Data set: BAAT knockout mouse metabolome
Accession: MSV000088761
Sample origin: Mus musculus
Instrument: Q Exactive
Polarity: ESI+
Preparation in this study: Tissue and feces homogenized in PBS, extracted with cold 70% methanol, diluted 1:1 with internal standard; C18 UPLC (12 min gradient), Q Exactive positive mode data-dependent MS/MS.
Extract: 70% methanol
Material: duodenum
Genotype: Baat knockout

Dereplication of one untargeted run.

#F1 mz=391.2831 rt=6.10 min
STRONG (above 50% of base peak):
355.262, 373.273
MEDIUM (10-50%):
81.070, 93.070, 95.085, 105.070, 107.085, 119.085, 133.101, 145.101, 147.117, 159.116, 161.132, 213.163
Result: Composition C24H39O4+; not identified further. Class: Steroids and steroid derivatives.
Annotated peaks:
  81.070: C6H9+
  93.070: C7H9+
  95.085: C7H11+
  105.070: C8H9+
  107.085: C8H11+
  119.085: C9H11+
  133.101: C10H13+
  145.101: C11H13+
  147.117: C11H15+
  159.116: C12H15+
  161.132: C12H17+
  213.163: C16H21+
  355.262: C24H35O2+ (loss of 2 H2O)
  373.273: C24H37O3+ (loss of H2O)

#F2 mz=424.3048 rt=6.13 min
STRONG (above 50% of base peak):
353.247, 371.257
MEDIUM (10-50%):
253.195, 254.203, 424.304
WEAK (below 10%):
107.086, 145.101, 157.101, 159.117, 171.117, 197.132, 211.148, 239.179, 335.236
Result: Composition C24H42NO5+; not identified further.
Annotated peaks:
  107.086: C8H11+
  145.101: C11H13+
  157.101: C12H13+
  159.117: C12H15+
  171.117: C13H15+
  197.132: C15H17+
  211.148: C16H19+
  335.236: C24H31O+ (loss of H11NO4)
  353.247: C24H33O2+ (loss of H9NO3)
  371.257: C24H35O3+ (loss of 2 H2O + NH3)
  424.304: C24H42NO5+ precursor

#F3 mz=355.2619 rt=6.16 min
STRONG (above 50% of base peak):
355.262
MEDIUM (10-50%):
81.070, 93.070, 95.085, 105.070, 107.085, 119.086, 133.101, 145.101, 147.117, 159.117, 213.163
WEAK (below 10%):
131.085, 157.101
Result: Composition C24H35O2+; not identified further. Class: Steroids and steroid derivatives. May be an in-source fragment.
Annotated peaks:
  81.070: C6H9+
  93.070: C7H9+
  95.085: C7H11+
  105.070: C8H9+
  107.085: C8H11+
  119.086: C9H11+
  131.085: C10H11+
  133.101: C10H13+
  145.101: C11H13+
  147.117: C11H15+
  157.101: C12H13+
  159.117: C12H15+
  213.163: C16H21+
  355.262: C24H35O2+ precursor

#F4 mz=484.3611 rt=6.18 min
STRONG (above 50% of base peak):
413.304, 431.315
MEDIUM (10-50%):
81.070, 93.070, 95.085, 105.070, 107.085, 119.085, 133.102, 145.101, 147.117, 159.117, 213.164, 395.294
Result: Composition C27H50NO6+; not identified further. Class: Steroids and steroid derivatives.
Annotated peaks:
  81.070: C6H9+
  93.070: C7H9+
  95.085: C7H11+
  105.070: C8H9+
  107.085: C8H11+
  119.085: C9H11+
  133.102: C10H13+
  145.101: C11H13+
  147.117: C11H15+
  159.117: C12H15+
  213.164: C16H21+
  395.294: C27H39O2+ (loss of H11NO4)
  413.304: C27H41O3+ (loss of H9NO3)
  431.315: C27H43O4+ (loss of 2 H2O + NH3)

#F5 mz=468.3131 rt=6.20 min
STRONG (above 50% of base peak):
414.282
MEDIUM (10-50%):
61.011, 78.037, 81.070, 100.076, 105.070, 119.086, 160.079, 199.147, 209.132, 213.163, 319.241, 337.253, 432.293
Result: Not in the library, but it fragments like a known compound (CC(CCC(=O)OCCN)C1CCC2C3C(O)CC4CC(O)CCC4(C)C3CC(O)C12C) offset by +15.9772 = +S -O. Formula C26H45NO4S, [M+H]+. The link is tentative.
Annotated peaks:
  78.037: C2H8NS+
  105.070: C8H9+
  119.086: C9H11+
  160.079: C7H14NOS+
  199.147: C15H19+
  209.132: C16H17+
  213.163: C16H21+
  319.241: C24H31+
  337.253: C24H33O+
  414.282: C26H40NOS+ (loss of 3 H2O)
  432.293: C26H42NO2S+ (loss of 2 H2O)

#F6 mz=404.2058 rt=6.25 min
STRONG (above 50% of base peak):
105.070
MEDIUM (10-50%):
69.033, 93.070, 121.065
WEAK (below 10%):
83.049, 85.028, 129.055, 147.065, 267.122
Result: Likely formula C22H26O6 ([M+NH4]+, ion C22H30NO6+).
Annotated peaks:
  69.033: C4H5O+
  83.049: C5H7O+
  85.028: C4H5O2+
  93.070: C7H9+
  105.070: C8H9+
  121.065: C8H9O+
  129.055: C6H9O3+
  147.065: C6H11O4+
  267.122: C14H19O5+
Possible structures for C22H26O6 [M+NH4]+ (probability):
  Cc1ccc(C2OC3COC(c4ccc(C)cc4)OC3C(C(O)CO)O2)cc1 0.47
  Cc1ccc(C2OCC(C(O)C(O)C3COC(c4ccc(C)cc4)O3)O2)cc1 0.09
  Cc1ccccc1C1OC2COC(c3ccccc3C)OC2C(C(O)CO)O1 0.04
  Cc1ccc(C2OCC(C3OC(c4ccc(C)cc4)OC3C(O)CO)O2)cc1 0.03
  none of these 0.37

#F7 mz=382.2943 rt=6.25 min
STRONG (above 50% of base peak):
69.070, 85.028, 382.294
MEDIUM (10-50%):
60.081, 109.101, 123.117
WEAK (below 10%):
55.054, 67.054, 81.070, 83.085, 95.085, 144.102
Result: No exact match. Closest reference: CAR 18:2 ([M+H]+ 424.3421), shifted by -42.0470 (-C3H6). That gives C22H39NO4 ([M+H]+). Most simply C3H6 fewer (shorter chain), position undetermined. The scaffold is a hypothesis.
Annotated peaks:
  55.054: C4H7+
  60.081: C3H10N+
  67.054: C5H7+
  69.070: C5H9+
  81.070: C6H9+
  83.085: C6H11+
  85.028: C4H5O2+
  95.085: C7H11+
  109.101: C8H13+
  123.117: C9H15+
  144.102: C7H14NO2+
  382.294: C22H40NO4+ precursor

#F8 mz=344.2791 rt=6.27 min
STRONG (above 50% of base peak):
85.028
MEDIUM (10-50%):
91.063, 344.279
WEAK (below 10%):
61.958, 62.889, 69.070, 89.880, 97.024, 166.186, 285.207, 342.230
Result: Composition C19H38NO4+; not identified further. Class: Fatty Acyls.
Annotated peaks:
  69.070: C5H9+
  85.028: C4H5O2+
  344.279: C19H38NO4+ precursor

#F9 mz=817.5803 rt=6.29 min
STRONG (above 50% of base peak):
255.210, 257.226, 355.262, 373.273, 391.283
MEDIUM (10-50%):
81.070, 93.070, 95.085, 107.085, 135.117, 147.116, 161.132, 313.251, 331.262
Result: Composition C48H81O10+; not identified further. Class: Steroids and steroid derivatives.
Annotated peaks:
  81.070: C6H9+
  93.070: C7H9+
  95.085: C7H11+
  107.085: C8H11+
  135.117: C10H15+
  147.116: C11H15+
  161.132: C12H17+
  255.210: C19H27+
  257.226: C19H29+
  313.251: C22H33O+
  331.262: C22H35O2+
  355.262: C24H35O2+
  373.273: C24H37O3+
  391.283: C24H39O4+

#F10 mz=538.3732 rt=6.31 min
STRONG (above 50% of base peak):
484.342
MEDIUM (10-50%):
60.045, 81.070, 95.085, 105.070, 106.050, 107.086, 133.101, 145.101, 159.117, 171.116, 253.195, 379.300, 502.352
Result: Likely formula C30H51NO7 ([M+H]+, ion C30H52NO7+).
Annotated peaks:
  60.045: C2H6NO+
  81.070: C6H9+
  95.085: C7H11+
  105.070: C8H9+
  106.050: C3H8NO3+
  107.086: C8H11+
  133.101: C10H13+
  145.101: C11H13+
  159.117: C12H15+
  171.116: C13H15+
  253.195: C19H25+
  379.300: C27H39O+
  484.342: C30H46NO4+ (loss of 3 H2O)
  502.352: C30H48NO5+ (loss of 2 H2O)
Possible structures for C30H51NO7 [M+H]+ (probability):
  CC(CCCC(C)C1CCC2C3C(O)CC4CC(O)CCC4(C)C3CC(O)C12C)C(=O)NC(CO)C(=O)O (in silico) 0.15
  none of these 0.85

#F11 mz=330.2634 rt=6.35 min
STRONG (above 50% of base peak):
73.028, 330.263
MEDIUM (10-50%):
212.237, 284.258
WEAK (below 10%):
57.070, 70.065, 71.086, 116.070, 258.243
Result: Composition C18H36NO4+; not identified further. Class: Carboxylic acids and derivatives.
Annotated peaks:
  57.070: C4H9+
  70.065: C4H8N+
  71.086: C5H11+
  73.028: C3H5O2+
  116.070: C5H10NO2+
  212.237: C14H30N+
  258.243: C15H32NO2+ (loss of C3H4O2)
  284.258: C17H34NO2+ (loss of CH2O2)
  330.263: C18H36NO4+ precursor

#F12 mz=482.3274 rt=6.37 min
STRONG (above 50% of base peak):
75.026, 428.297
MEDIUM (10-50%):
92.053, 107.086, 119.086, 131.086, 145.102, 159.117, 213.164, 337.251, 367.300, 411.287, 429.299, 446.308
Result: Composition C27H48NO4S+; not identified further.
Annotated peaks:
  75.026: C3H7S+
  92.053: C3H10NS+
  107.086: C8H11+
  119.086: C9H11+
  131.086: C10H11+
  145.102: C11H13+
  159.117: C12H15+
  213.164: C16H21+
  337.251: C24H33O+
  367.300: C26H39O+
  428.297: C27H42NOS+ (loss of 3 H2O)
  446.308: C27H44NO2S+ (loss of 2 H2O)

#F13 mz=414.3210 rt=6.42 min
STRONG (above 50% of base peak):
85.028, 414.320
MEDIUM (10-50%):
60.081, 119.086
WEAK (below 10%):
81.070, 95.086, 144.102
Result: Fragments are those of a acylcarnitine. Mass fits CAR 16:1;O, C23H43NO5, as [M+H]+.
Annotated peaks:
  60.081: C3H10N+
  81.070: C6H9+
  85.028: C4H5O2+
  95.086: C7H11+
  119.086: C9H11+
  144.102: C7H14NO2+
  414.320: C23H44NO5+ precursor

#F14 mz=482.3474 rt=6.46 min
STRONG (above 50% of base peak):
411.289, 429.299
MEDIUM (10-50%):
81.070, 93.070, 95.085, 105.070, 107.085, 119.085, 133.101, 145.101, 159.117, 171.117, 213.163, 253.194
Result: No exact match. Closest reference: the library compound, CCC1C(O)C2C(CC(O)C3(C)C(C(C)CC(C)C(=O)O)CCC23)C2(C)CCC(O)CC12 ([M+NH4]+ 468.3684), shifted by +13.9793 (+O -H2). So [M+NH4]+ of C27H44O6. Reads as CH2 oxidized to a carbonyl. The scaffold is a hypothesis.
Annotated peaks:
  81.070: C6H9+
  93.070: C7H9+
  95.085: C7H11+
  105.070: C8H9+
  107.085: C8H11+
  119.085: C9H11+
  133.101: C10H13+
  145.101: C11H13+
  159.117: C12H15+
  171.117: C13H15+
  213.163: C16H21+
  253.194: C19H25+
  411.289: C27H39O3+ (loss of H9NO3)
  429.299: C27H41O4+ (loss of 2 H2O + NH3)

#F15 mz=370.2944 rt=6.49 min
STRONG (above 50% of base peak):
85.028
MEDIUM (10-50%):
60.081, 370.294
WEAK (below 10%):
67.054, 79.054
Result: CAR 14:1, C21H39NO4, [M+H]+; acylcarnitine by its class-specific fragments.
Annotated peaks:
  60.081: C3H10N+
  67.054: C5H7+
  79.054: C6H7+
  85.028: C4H5O2+
  370.294: C21H40NO4+ precursor

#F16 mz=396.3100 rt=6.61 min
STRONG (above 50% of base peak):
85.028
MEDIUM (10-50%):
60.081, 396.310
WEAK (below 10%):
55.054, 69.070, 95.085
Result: Composition C23H42NO4+; not identified further. Class: Fatty Acyls.
Annotated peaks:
  55.054: C4H7+
  60.081: C3H10N+
  69.070: C5H9+
  85.028: C4H5O2+
  95.085: C7H11+
  396.310: C23H42NO4+ precursor

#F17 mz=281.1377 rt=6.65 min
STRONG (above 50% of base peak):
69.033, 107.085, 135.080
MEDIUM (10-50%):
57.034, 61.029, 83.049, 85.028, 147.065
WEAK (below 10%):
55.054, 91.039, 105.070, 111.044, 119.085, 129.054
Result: Composition C15H21O5+; not identified further.
Annotated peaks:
  55.054: C4H7+
  57.034: C3H5O+
  61.029: C2H5O2+
  69.033: C4H5O+
  83.049: C5H7O+
  85.028: C4H5O2+
  91.039: C3H7O3+
  105.070: C8H9+
  107.085: C8H11+
  111.044: C6H7O2+
  119.085: C9H11+
  129.054: C6H9O3+
  135.080: C9H11O+
  147.065: C6H11O4+
Possible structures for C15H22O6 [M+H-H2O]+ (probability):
  Cc1ccc(C2OC(CO)C(O)C(C(O)CO)O2)cc1C 0.27
  Cc1ccc(C2OCC(O)C(C(O)C(O)CO)O2)cc1C 0.09
  Cc1ccc(C2OCC(O)C(C(O)C(O)CO)O2)c(C)c1 0.07
  none of these 0.57

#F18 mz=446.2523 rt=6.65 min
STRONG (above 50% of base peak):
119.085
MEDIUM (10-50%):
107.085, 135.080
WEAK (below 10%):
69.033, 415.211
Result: Likely formula C25H32O6 ([M+NH4]+, ion C25H36NO6+).
Annotated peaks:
  69.033: C4H5O+
  107.085: C8H11+
  119.085: C9H11+
  135.080: C9H11O+
  415.211: C24H31O6+ (loss of CH5N)
Possible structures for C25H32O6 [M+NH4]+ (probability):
  Cc1ccc(C2OC(C(O)CO)C3OC(c4ccc(C)c(C)c4)OC(C)C3O2)cc1C 0.13
  Cc1ccc(C2OC3COC(c4ccc(C(C)C)cc4)OC3C(C(O)CO)O2)cc1C 0.09
  Cc1ccc(C2OCC3OC(c4ccc(C(C)C)cc4)OC(C(O)CO)C3O2)cc1C 0.05
  none of these 0.73

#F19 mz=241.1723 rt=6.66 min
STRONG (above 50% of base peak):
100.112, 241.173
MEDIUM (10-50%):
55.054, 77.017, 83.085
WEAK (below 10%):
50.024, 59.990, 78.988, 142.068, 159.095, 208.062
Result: Neutral formula C13H24N2S ([M+H]+); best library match N,N'-Dicyclohexylthiourea, SMILES S=C(NC1CCCCC1)NC1CCCCC1.
Annotated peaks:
  55.054: C4H7+
  59.990: CH2NS+
  83.085: C6H11+ (piece *C1CCCCC1)
  100.112: C6H14N+ (piece *NC1CCCCC1)
  142.068: C7H12NS+ (piece *C(=S)NC1CCCCC1)
  159.095: C7H15N2S+ (piece *NC(=S)NC1CCCCC1)
  241.173: C13H25N2S+ precursor

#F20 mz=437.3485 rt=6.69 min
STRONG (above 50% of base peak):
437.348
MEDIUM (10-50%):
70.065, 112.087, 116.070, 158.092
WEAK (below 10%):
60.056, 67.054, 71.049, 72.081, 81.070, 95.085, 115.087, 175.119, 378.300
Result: Likely formula C24H44N4O3 ([M+H]+, ion C24H45N4O3+). Class: Carboxylic acids and derivatives.
Annotated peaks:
  67.054: C5H7+
  70.065: C4H8N+
  71.049: C4H7O+
  72.081: C4H10N+
  81.070: C6H9+
  95.085: C7H11+
  112.087: C5H10N3+
  115.087: C5H11N2O+
  116.070: C5H10NO2+
  158.092: C6H12N3O2+
  175.119: C6H15N4O2+
  378.300: C23H40NO3+ (loss of CH5N3)
  437.348: C24H45N4O3+ precursor

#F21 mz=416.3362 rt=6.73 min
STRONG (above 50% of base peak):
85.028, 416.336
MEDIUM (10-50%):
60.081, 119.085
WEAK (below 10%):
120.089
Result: Level 3: CAR 16:0;O | C23H45NO5 | [M+H]+.
Annotated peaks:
  60.081: C3H10N+
  85.028: C4H5O2+
  119.085: C9H11+
  416.336: C23H46NO5+ precursor

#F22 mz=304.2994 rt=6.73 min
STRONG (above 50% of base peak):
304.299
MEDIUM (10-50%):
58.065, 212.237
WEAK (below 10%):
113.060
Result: Benzododecinium, CCCCCCCCCCCC[N+](C)(C)Cc1ccccc1 or a close isomer (C21H38N, [M]+). Class: Benzene and substituted derivatives.
Annotated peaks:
  58.065: C3H8N+
  212.237: C14H30N+ (loss of C7H8)
  304.299: C21H38N+ precursor
Possible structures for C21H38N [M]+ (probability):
  Benzododecinium, CCCCCCCCCCCC[N+](C)(C)Cc1ccccc1 0.96
  none of these 0.04

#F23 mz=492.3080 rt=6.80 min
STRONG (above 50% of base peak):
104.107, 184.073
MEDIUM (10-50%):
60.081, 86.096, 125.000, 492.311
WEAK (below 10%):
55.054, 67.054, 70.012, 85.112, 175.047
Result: Level 3: LPC 16:2 | C24H46NO7P | [M+H]+.
Annotated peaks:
  55.054: C4H7+
  60.081: C3H10N+
  67.054: C5H7+
  86.096: C5H12N+
  104.107: C5H14NO+
  125.000: C2H6O4P+
  184.073: C5H15NO4P+
  492.311: C24H47NO7P+ precursor

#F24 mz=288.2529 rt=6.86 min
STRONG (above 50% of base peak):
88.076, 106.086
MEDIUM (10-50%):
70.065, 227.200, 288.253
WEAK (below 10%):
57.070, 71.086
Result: C16H33NO3, seen as [M+H]+. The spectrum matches Lauryl diethanolamide, CCCCCCCCCCCC(=O)N(CCO)CCO (MSI level 2). The spectrum does not place double bonds or branches.
Annotated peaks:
  57.070: C4H9+
  70.065: C4H8N+
  71.086: C5H11+
  88.076: C4H10NO+
  106.086: C4H12NO2+
  227.200: C14H27O2+ (loss of C2H7NO)
  288.253: C16H34NO3+ precursor

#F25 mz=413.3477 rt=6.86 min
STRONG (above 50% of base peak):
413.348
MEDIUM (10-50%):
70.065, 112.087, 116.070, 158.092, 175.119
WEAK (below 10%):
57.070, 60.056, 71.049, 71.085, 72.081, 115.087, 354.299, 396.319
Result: Level 2: C16:0 N-Acyl Arginine | C22H44N4O3 | [M+H]+ | C(CCCN=C(N)N)(NC(=O)CCCCCCCCCCCCCCC)C(=O)O Chain isomers are possible.
Annotated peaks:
  57.070: C4H9+
  70.065: C4H8N+
  71.049: C4H7O+
  71.085: C5H11+
  72.081: C4H10N+
  112.087: C5H10N3+
  115.087: C5H11N2O+
  116.070: C5H10NO2+
  158.092: C6H12N3O2+
  175.119: C6H15N4O2+
  354.299: C21H40NO3+ (loss of CH5N3)
  413.348: C22H45N4O3+ precursor

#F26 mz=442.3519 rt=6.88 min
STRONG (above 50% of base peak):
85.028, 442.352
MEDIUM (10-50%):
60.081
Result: Level 3: CAR 18:1;O | C25H47NO5 | [M+H]+.
Annotated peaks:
  60.081: C3H10N+
  85.028: C4H5O2+
  442.352: C25H48NO5+ precursor

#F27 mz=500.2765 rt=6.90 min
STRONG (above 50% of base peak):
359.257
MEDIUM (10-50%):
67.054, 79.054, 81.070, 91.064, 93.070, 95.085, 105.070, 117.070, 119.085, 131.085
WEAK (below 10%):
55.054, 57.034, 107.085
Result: Fragments are those of a lysophosphatidylethanolamine. Mass fits LPE 20:5, C25H42NO7P, as [M+H]+.
Annotated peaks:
  55.054: C4H7+
  57.034: C3H5O+
  67.054: C5H7+
  79.054: C6H7+
  81.070: C6H9+
  93.070: C7H9+
  95.085: C7H11+
  105.070: C8H9+
  107.085: C8H11+
  117.070: C9H9+
  119.085: C9H11+
  131.085: C10H11+
  359.257: C23H35O3+

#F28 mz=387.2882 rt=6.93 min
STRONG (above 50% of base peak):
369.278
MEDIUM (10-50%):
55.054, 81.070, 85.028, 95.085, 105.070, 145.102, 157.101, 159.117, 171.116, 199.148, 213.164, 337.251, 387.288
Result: Composition C25H39O3+; not identified further. Class: Steroids and steroid derivatives.
Annotated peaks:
  55.054: C4H7+
  81.070: C6H9+
  85.028: C4H5O2+
  95.085: C7H11+
  105.070: C8H9+
  145.102: C11H13+
  157.101: C12H13+
  159.117: C12H15+
  171.116: C13H15+
  199.148: C15H19+
  213.164: C16H21+
  337.251: C24H33O+ (loss of CH6O2)
  369.278: C25H37O2+ (loss of H2O)
  387.288: C25H39O3+ precursor

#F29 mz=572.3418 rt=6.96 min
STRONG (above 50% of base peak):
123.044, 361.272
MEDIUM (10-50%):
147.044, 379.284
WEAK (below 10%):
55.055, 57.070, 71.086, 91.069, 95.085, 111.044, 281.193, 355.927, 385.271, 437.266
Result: Likely formula C29H46O10 ([M+NH4]+, ion C29H50NO10+).
Annotated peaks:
  55.055: C4H7+
  57.070: C4H9+
  71.086: C5H11+
  95.085: C7H11+
  111.044: C6H7O2+
  123.044: C7H7O2+
  147.044: C9H7O2+
  361.272: C23H37O3+
  379.284: C23H39O4+
Possible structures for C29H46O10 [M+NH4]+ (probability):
  O=C(O)CCCCCCCCCCCCCCCCc1cc(O)cc(OC2OC(C(=O)O)C(O)C(O)C2O)c1 (in silico) 0.17
  none of these 0.83

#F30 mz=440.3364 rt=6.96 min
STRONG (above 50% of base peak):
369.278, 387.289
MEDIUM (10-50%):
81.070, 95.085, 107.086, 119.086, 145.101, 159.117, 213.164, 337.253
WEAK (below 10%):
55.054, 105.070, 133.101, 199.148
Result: Composition C25H46NO5+; not identified further. Class: Steroids and steroid derivatives.
Annotated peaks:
  55.054: C4H7+
  81.070: C6H9+
  95.085: C7H11+
  105.070: C8H9+
  107.086: C8H11+
  119.086: C9H11+
  133.101: C10H13+
  145.101: C11H13+
  159.117: C12H15+
  199.148: C15H19+
  213.164: C16H21+
  337.253: C24H33O+
  369.278: C25H37O2+ (loss of H9NO3)
  387.289: C25H39O3+ (loss of 2 H2O + NH3)
